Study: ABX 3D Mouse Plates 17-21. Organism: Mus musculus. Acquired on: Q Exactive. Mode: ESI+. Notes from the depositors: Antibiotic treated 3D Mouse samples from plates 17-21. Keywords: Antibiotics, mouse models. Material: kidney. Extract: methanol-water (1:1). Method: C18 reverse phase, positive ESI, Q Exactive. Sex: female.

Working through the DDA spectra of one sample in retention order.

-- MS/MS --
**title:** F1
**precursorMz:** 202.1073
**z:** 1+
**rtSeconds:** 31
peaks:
| 202.107 | 1000 | <C9H16NO4+ precursor>
| 142.086 | 391 | <C7H12NO2+ (loss of C2H4O2)>
| 184.097 | 355 | <C9H14NO3+ (loss of H2O)>
| 124.076 | 319 | <C7H10NO+ (loss of C2H6O3)>
| 98.024 | 311 | <C4H4NO2+>
| 116.034 | 300 | <C4H6NO3+ (loss of C5H10O)>
| 73.029 | 163 | <C3H5O2+>
| 72.045 | 142 | <C3H6NO+>
| 100.039 | 133 | <C4H6NO2+>
| 86.097 | 117 | <C5H12N+>
Assignment: Composition C9H16NO4+; not identified further. (p = 1.00)

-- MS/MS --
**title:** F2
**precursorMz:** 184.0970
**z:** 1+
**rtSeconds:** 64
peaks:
| 137.060 | 1000 | <C8H9O2+ (loss of CH5NO)>
| 165.055 | 545 |
| 184.096 | 506 | <C9H14NO3+ precursor>
| 81.070 | 395 | <C6H9+>
| 109.065 | 369 | <C7H9O+ (loss of C2H5NO2)>
| 157.050 | 323 |
| 138.091 | 295 | <C8H12NO+ (loss of CH2O2)>
| 138.063 | 231 |
| 124.076 | 224 | <C7H10NO+ (loss of C2H4O2)>
| 86.096 | 137 | <C5H12N+ (loss of C4H2O3)>
Assignment: Composition C9H14NO3+; not identified further. (p = 0.99)

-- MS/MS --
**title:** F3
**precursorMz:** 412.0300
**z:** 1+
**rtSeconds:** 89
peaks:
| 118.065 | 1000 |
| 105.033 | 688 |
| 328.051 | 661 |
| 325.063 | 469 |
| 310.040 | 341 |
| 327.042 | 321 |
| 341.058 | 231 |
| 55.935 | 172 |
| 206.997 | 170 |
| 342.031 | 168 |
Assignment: Unassigned.

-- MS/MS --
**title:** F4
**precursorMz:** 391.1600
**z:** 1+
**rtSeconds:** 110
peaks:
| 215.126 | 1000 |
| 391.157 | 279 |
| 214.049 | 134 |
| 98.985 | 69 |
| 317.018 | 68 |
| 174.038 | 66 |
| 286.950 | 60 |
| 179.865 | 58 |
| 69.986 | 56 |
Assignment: Unknown.

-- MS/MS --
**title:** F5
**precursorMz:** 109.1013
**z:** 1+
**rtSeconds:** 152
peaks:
| 67.055 | 1000 | <C5H7+ (loss of C3H6)>
| 109.101 | 842 | <C8H13+ precursor>
| 81.070 | 577 | <C6H9+ (loss of C2H4)>
| 79.054 | 195 | <C6H7+ (loss of C2H6)>
| 55.055 | 96 | <C4H7+ (loss of C4H6)>
| 69.070 | 64 | <C5H9+ (loss of C3H4)>
| 87.004 | 64 |
| 107.085 | 41 |
| 53.039 | 39 |
| 65.039 | 35 |
Assignment: Composition C8H13+; not identified further. (p = 1.00)

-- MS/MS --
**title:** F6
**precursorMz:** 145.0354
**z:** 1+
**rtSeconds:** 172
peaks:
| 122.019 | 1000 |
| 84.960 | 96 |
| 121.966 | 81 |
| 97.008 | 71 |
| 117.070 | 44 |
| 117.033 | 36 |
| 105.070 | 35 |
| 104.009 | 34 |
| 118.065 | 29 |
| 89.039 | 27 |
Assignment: No annotation.

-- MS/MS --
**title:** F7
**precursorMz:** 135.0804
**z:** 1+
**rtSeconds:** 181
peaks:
| 135.080 | 1000 | <C9H11O+ precursor>
| 79.054 | 415 | <C6H7+ (loss of C3H4O)>
| 107.085 | 203 | <C8H11+ (loss of CO)>
| 55.018 | 195 | <C3H3O+ (loss of C6H8)>
| 59.050 | 187 | <C3H7O+ (loss of C6H4)>
| 91.054 | 178 | <C7H7+ (loss of C2H4O)>
| 93.070 | 138 | <C7H9+ (loss of C2H2O)>
| 117.070 | 126 | <C9H9+ (loss of H2O)>
| 55.935 | 118 |
| 107.049 | 102 | <C7H7O+ (loss of C2H4)>
Assignment: Composition C9H11O+; not identified further. (p = 1.00)

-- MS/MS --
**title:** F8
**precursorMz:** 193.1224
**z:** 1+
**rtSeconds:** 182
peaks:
| 133.101 | 1000 | <C10H13+ (loss of C2H4O2)>
| 135.044 | 634 | <C8H7O2+ (loss of C4H10)>
| 193.122 | 598 | <C12H17O2+ precursor>
| 147.117 | 428 | <C11H15+ (loss of CH2O2)>
| 175.112 | 339 | <C12H15O+ (loss of H2O)>
| 119.086 | 332 | <C9H11+ (loss of C3H6O2)>
| 105.070 | 323 | <C8H9+ (loss of C4H8O2)>
| 149.096 | 281 | <C10H13O+ (loss of C2H4O)>
| 91.054 | 254 | <C7H7+>
| 93.070 | 219 | <C7H9+>
Assignment: Composition C12H17O2+; not identified further. (p = 1.00)

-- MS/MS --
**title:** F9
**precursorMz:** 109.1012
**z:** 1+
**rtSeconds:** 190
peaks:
| 67.055 | 1000 | <C5H7+ (loss of C3H6)>
| 109.101 | 857 | <C8H13+ precursor>
| 81.070 | 328 | <C6H9+ (loss of C2H4)>
| 79.055 | 115 | <C6H7+ (loss of C2H6)>
| 87.004 | 94 |
| 55.055 | 60 | <C4H7+ (loss of C4H6)>
| 69.070 | 43 | <C5H9+ (loss of C3H4)>
| 107.086 | 31 |
| 53.039 | 28 |
| 77.999 | 25 |
Assignment: Composition C8H13+; not identified further. (p = 1.00)

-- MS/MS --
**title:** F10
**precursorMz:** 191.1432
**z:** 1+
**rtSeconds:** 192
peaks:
| 191.143 | 1000 | <C13H19O+ precursor>
| 131.085 | 481 | <C10H11+ (loss of C3H8O)>
| 173.132 | 444 | <C13H17+ (loss of H2O)>
| 109.101 | 433 | <C8H13+ (loss of C5H6O)>
| 107.086 | 432 | <C8H11+ (loss of C5H8O)>
| 121.101 | 385 | <C9H13+ (loss of C4H6O)>
| 145.101 | 349 | <C11H13+ (loss of C2H6O)>
| 133.101 | 273 | <C10H13+ (loss of C3H6O)>
| 135.081 | 231 | <C9H11O+ (loss of C4H8)>
| 105.070 | 210 | <C8H9+ (loss of C5H10O)>
Assignment: Composition C13H19O+; not identified further. (p = 1.00)
